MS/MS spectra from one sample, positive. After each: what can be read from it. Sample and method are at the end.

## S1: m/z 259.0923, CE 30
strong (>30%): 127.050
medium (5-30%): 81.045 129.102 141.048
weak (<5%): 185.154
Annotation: C10H15N2O6+; most likely C10H14N2O6 as [M+H]+. No structure assigned. Eluted at 110 s.
Structure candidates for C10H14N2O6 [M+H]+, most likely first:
Imidazoleacetic acid riboside, O=C(O)Cc1cn(C2OC(CO)C(O)C2O)cn1 (0.35)
O=C(O)Cc1cncn1C1OC(CO)C(O)C1O (0.05)
something else (0.60)
Peak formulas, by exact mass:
81.045 C4H5N2+
127.050 C5H7N2O2+
129.102 C6H13N2O+

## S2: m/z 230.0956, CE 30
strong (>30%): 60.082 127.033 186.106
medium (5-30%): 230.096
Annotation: Ergothioneine, C9H16N3O2S, [M]+, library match (level 2). SMILES C[N+](C)(C)C(Cc1c[nH]c(=S)[nH]1)C(=O)O. Eluted at 104 s.
Peak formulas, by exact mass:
60.082 C3H10N+ protonated trimethylamine
127.033 C5H7N2S+
186.106 C8H16N3S+ (CO2 lost)
230.096 C9H16N3O2S+ (precursor)

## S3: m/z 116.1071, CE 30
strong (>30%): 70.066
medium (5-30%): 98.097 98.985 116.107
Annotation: Ion formula C6H14NO+; adduct and structure open. Eluted at 105 s.
Peak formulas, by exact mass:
70.066 C4H8N+ (C2H6O lost)
98.097 C6H12N+ (H2O lost)
116.107 C6H14NO+ (precursor)

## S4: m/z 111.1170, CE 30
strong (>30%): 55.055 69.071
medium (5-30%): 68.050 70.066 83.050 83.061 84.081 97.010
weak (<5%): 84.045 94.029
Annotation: Ion formula C8H15+; adduct and structure open. Eluted at 115 s.
Peak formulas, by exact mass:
55.055 C4H7+ (C4H8 lost)
69.071 C5H9+ (C3H6 lost)

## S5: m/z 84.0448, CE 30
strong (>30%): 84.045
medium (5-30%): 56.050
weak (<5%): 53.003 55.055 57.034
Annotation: Unassigned. Eluted at 113 s.

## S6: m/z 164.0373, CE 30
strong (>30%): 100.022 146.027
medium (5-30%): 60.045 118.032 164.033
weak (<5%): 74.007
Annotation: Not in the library, but it fragments like 3-hydroxypropionyl glycine (O=C(O)CNC(=O)CCO) offset by +15.9772 = +S -O. Likely C5H9NO3S, observed as [M+H]+. The scaffold is a hypothesis. Eluted at 108 s.
Peak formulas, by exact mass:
100.022 C4H6NS+ (CH2O2 + H2O lost)
118.032 C4H8NOS+ (CH2O2 lost)
146.027 C5H8NO2S+ (H2O lost)

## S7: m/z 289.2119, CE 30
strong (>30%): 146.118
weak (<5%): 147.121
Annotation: Ion formula C14H29N2O4+; adduct and structure open. Likely class: Carboxylic acids and derivatives. Eluted at 105 s.
Peak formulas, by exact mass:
146.118 C7H16NO2+

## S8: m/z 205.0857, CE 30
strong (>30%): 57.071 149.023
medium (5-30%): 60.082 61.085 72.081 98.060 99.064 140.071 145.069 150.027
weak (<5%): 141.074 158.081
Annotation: Ion formula C12H13O3+; adduct and structure open. Eluted at 115 s.
Structure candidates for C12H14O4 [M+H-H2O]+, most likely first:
Diethyl phthalate, CCOC(=O)c1ccccc1C(=O)OCC (0.11)
Monobutyl phthalate, CCCCOC(=O)c1ccccc1C(=O)O (0.11)
something else (0.78)
Peak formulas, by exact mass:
57.071 C4H9+
149.023 C8H5O3+ (C4H8 lost)

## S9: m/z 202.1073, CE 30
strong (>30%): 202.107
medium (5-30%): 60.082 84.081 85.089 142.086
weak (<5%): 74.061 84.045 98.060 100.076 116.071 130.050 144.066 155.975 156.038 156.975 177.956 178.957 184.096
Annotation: Ion formula C9H16NO4+; adduct and structure open. Eluted at 110 s.
Peak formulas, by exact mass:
60.082 C3H10N+
74.061 C3H8NO+
84.045 C4H6NO+
84.081 C5H10N+
98.060 C5H8NO+
100.076 C5H10NO+
116.071 C5H10NO2+ (C4H6O2 lost)
130.050 C5H8NO3+ (C4H8O lost)
142.086 C7H12NO2+ (C2H4O2 lost)
144.066 C6H10NO3+ (C3H6O lost)
184.096 C9H14NO3+ (H2O lost)
202.107 C9H16NO4+ (precursor)

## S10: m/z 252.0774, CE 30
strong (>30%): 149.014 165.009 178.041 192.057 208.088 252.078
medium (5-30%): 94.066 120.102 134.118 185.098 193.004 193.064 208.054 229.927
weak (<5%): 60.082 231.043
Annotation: C9H15N3NaO2S+; most likely C9H15N3O2S as [M+Na]+. No structure assigned. Likely class: Carboxylic acids and derivatives. Eluted at 104 s.
Structure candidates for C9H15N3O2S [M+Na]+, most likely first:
Ergothioneine, C[N+](C)(C)C(Cc1cnc([S-])[nH]1)C(=O)O (0.30)
something else (0.70)
Peak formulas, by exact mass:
60.082 C3H10N+
94.066 C6H8N+
120.102 C5H14NO2+
149.014 C5H6N2NaS+
165.009 C5H6N2NaOS+ (C4H9NO lost)
178.041 C6H9N3NaS+ (C3H6O2 lost)
192.057 C7H11N3NaS+ (C2H4O2 lost)
193.004 C6H6N2NaO2S+ (C3H9N lost)
208.088 C8H15N3NaS+ (CO2 lost)
252.078 C9H15N3NaO2S+ (precursor)

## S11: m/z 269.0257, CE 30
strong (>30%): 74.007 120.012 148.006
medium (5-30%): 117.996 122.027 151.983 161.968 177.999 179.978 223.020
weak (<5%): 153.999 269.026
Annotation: C7H13N2O5S2+; most likely C7H12N2O5S2 as [M+H]+. No structure assigned. Likely class: Carboxylic acids and derivatives. Eluted at 108 s.
Structure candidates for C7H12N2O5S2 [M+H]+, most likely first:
NC(CSSCC(NC=O)C(=O)O)C(=O)O (in silico) (0.16)
something else (0.84)
Peak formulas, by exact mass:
74.007 C2H4NS+
117.996 C3H4NO2S+
120.012 C3H6NO2S+
122.027 C3H8NO2S+
148.006 C4H6NO3S+
151.983 C3H6NO2S2+
153.999 C3H8NO2S2+
161.968 C4H4NO2S2+
177.999 C5H8NO2S2+ (C2H5NO3 lost)
179.978 C4H6NO3S2+ (C3H7NO2 lost)
223.020 C6H11N2O3S2+ (CH2O2 lost)
269.026 C7H13N2O5S2+ (precursor)

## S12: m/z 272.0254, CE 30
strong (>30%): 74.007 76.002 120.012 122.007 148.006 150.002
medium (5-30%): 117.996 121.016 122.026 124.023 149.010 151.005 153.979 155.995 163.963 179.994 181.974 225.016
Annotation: Not annotated. Eluted at 111 s.

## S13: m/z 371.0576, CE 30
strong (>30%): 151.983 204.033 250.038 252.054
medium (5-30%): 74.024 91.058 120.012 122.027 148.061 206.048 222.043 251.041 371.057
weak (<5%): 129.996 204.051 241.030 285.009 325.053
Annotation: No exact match. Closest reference: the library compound, CC(NC(CSSCC(N)C(=O)O)C(=O)O)C(=O)O ([M+H]+ 313.0523), shifted by +58.0055 (+C2H2O2). Likely C11H18N2O8S2, observed as [M+H]+. The formula is firmer than the structure. Eluted at 104 s.
Peak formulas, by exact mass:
74.024 C2H4NO2+
120.012 C3H6NO2S+
122.027 C3H8NO2S+
148.061 C5H10NO4+
204.033 C7H10NO4S+
206.048 C7H12NO4S+
250.038 C8H12NO6S+
252.054 C8H14NO6S+
325.053 C10H17N2O6S2+ (CH2O2 lost)
371.057 C11H19N2O8S2+ (precursor)

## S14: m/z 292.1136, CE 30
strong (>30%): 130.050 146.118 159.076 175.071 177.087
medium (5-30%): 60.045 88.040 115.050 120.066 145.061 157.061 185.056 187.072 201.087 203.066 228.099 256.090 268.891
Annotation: C10H18N3O7+; most likely C10H17N3O7 as [M+H]+. No structure assigned. Likely class: Polypeptides. Eluted at 106 s.
Peak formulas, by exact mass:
60.045 C2H6NO+
88.040 C3H6NO2+
115.050 C4H7N2O2+
120.066 C4H10NO3+
130.050 C5H8NO3+
145.061 C5H9N2O3+
146.118 C7H16NO2+
157.061 C6H9N2O3+
159.076 C6H11N2O3+
175.071 C6H11N2O4+
177.087 C6H13N2O4+
185.056 C7H9N2O4+
187.072 C7H11N2O4+
201.087 C8H13N2O4+ (C2H5NO3 lost)
203.066 C7H11N2O5+ (C3H7NO2 lost)
228.099 C9H14N3O4+ (CH2O2 + H2O lost)

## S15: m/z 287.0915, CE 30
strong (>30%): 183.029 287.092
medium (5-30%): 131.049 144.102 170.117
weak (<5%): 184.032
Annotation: Unassigned. Eluted at 114 s.

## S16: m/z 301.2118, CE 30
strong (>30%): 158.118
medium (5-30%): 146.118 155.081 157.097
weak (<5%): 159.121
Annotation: Formula only (level 4): C15H28N2O4, [M+H]+. Eluted at 105 s.
Peak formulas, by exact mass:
146.118 C7H16NO2+
155.081 C7H11N2O2+
157.097 C7H13N2O2+
158.118 C8H16NO2+

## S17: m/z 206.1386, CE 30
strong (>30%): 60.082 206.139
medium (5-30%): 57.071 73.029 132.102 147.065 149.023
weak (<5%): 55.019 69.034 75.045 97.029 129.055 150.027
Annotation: Ion formula C9H20NO4+; adduct and structure open. Eluted at 109 s.
Structure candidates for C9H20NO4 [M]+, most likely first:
C[N+](C)(C)CCC(=O)OCC(O)CO (in silico) (0.10)
COC(=O)CC(O)C(O)C[N+](C)(C)C (in silico) (0.07)
something else (0.83)
Peak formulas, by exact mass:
55.019 C3H3O+
57.071 C4H9+
60.082 C3H10N+
69.034 C4H5O+
73.029 C3H5O2+
75.045 C3H7O2+
97.029 C5H5O2+
129.055 C6H9O3+ (C3H11NO lost)
132.102 C6H14NO2+ (C3H6O2 lost)
147.065 C6H11O4+ (C3H9N lost)
206.139 C9H20NO4+ (precursor)

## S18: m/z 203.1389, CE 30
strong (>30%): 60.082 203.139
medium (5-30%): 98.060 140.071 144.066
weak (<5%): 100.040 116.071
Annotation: Ion formula C9H19N2O3+; adduct and structure open. Likely class: Carboxylic acids and derivatives. Eluted at 112 s.
Peak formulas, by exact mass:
60.082 C3H10N+
98.060 C5H8NO+
100.040 C4H6NO2+
116.071 C5H10NO2+ (C4H9NO lost)
140.071 C7H10NO2+ (C2H9NO lost)
144.066 C6H10NO3+ (C3H9N lost)
203.139 C9H19N2O3+ (precursor)

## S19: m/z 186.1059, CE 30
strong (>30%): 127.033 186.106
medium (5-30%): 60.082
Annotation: Ion formula C8H16N3S+; adduct and structure open. May be an in-source fragment. Eluted at 104 s.
Peak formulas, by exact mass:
60.082 C3H10N+
127.033 C5H7N2S+ (C3H9N lost)
186.106 C8H16N3S+ (precursor)

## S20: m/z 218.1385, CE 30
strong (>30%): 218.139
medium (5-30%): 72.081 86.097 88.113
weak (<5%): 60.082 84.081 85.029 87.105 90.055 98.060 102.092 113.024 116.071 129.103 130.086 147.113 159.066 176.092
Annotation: Ion formula C10H20NO4+; adduct and structure open. Likely class: Carboxylic acids and derivatives. Eluted at 109 s.
Peak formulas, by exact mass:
60.082 C3H10N+
72.081 C4H10N+
84.081 C5H10N+
85.029 C4H5O2+
86.097 C5H12N+
88.113 C5H14N+
90.055 C3H8NO2+
98.060 C5H8NO+
102.092 C5H12NO+
113.024 C5H5O3+
116.071 C5H10NO2+
130.086 C6H12NO2+ (C4H8O2 lost)
159.066 C7H11O4+ (C3H9N lost)
176.092 C7H14NO4+ (C3H6 lost)
218.139 C10H20NO4+ (precursor)

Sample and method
Species: Mus musculus
Mass spectrometer: Thermo Q Exactive Orbitrap
Method: positive mode
Material: kidney
Time: day 21 after surgery
Treatment: unilateral ischemia-reperfusion (UIR)
Strain: C57BL/6
Sample metadata: chromatography: Reversed phase; ACQUITY UPLC® HSS T3 column
Project: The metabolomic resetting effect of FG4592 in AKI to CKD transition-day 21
